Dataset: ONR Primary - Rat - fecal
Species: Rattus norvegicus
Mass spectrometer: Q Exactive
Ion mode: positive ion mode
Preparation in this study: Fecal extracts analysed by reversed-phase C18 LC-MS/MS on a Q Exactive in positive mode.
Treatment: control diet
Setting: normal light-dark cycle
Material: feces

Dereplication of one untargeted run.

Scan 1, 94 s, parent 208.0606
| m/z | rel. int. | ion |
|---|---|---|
| 162.055 | 999 | C9H8NO2+ (CH2O2 lost) |
| 84.960 | 369 |  |
| 208.061 | 132 | C10H10NO4+ (precursor) |
| 149.061 | 101 | C9H9O2+ (CHNO2 lost) |
| 143.997 | 89 |  |
| 125.987 | 76 |  |
| 102.971 | 54 |  |
| 163.059 | 47 |  |
Interpretation: C10H10NO4+; most likely C10H9NO4 as [M+H]+. No structure assigned.

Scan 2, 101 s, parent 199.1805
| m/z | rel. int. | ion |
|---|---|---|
| 74.097 | 999 | C4H12N+ (C7H11NO lost) |
| 128.951 | 331 |  |
| 100.076 | 291 | C5H10NO+ (C6H13N lost) |
| 199.182 | 274 | C11H23N2O+ (precursor) |
| 146.962 | 223 |  |
| 88.969 | 81 |  |
| 158.963 | 73 |  |
| 86.097 | 71 | C5H12N+ (C6H11NO lost) |
| 124.075 | 60 |  |
| 153.955 | 55 |  |
| 76.071 | 51 |  |
| 70.959 | 47 |  |
| 54.046 | 41 |  |
| 52.933 | 38 |  |
Interpretation: C11H23N2O+; most likely C11H22N2O as [M+H]+. No structure assigned. Class: Organic carbonic acids and derivatives.
Candidates for C11H22N2O [M+H]+, with the chance of each: 3-cyclohexyl-1,1-diethylurea, CCN(CC)C(=O)NC1CCCCC1: 0.18; none of these: 0.82

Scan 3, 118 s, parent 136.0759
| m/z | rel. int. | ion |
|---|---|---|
| 91.054 | 999 | C7H7+ (CH3NO lost) |
| 136.076 | 853 | C8H10NO+ (precursor) |
| 119.049 | 508 | C8H7O+ (NH3 lost) |
| 76.933 | 225 |  |
| 117.960 | 217 |  |
| 70.942 | 216 |  |
| 94.065 | 204 | C6H8N+ (C2H2O lost) |
| 111.968 | 172 |  |
| 72.938 | 171 |  |
| 90.948 | 156 |  |
| 55.935 | 131 |  |
Interpretation: Composition C8H10NO+; not identified further.

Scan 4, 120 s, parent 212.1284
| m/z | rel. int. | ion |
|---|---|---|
| 212.128 | 999 | C11H18NO3+ (precursor) |
| 166.123 | 425 | C10H16NO+ (CH2O2 lost) |
| 150.091 | 119 | C9H12NO+ (C2H6O2 lost) |
| 100.076 | 66 | C5H10NO+ (C6H8O2 lost) |
| 88.953 | 63 |  |
Interpretation: Composition C11H18NO3+; not identified further.

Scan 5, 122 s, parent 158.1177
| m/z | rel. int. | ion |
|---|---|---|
| 158.118 | 999 | C8H16NO2+ (precursor) |
| 97.065 | 465 | C6H9O+ (C2H7NO lost) |
| 69.070 | 188 | C5H9+ (C3H7NO2 lost) |
| 97.101 | 106 | C7H13+ (CH3NO2 lost) |
| 55.055 | 66 | C4H7+ (C4H9NO2 lost) |
| 140.107 | 48 | C8H14NO+ (H2O lost) |
| 117.960 | 43 |  |
| 55.935 | 26 |  |
| 112.112 | 25 | C7H14N+ (CH2O2 lost) |
| 70.066 | 24 | C4H8N+ (C4H8O2 lost) |
| 95.086 | 24 | C7H11+ (CH5NO2 lost) |
| 128.951 | 23 |  |
| 125.003 | 20 |  |
| 57.034 | 16 |  |
| 111.968 | 16 |  |
Interpretation: Composition C8H16NO2+; not identified further.
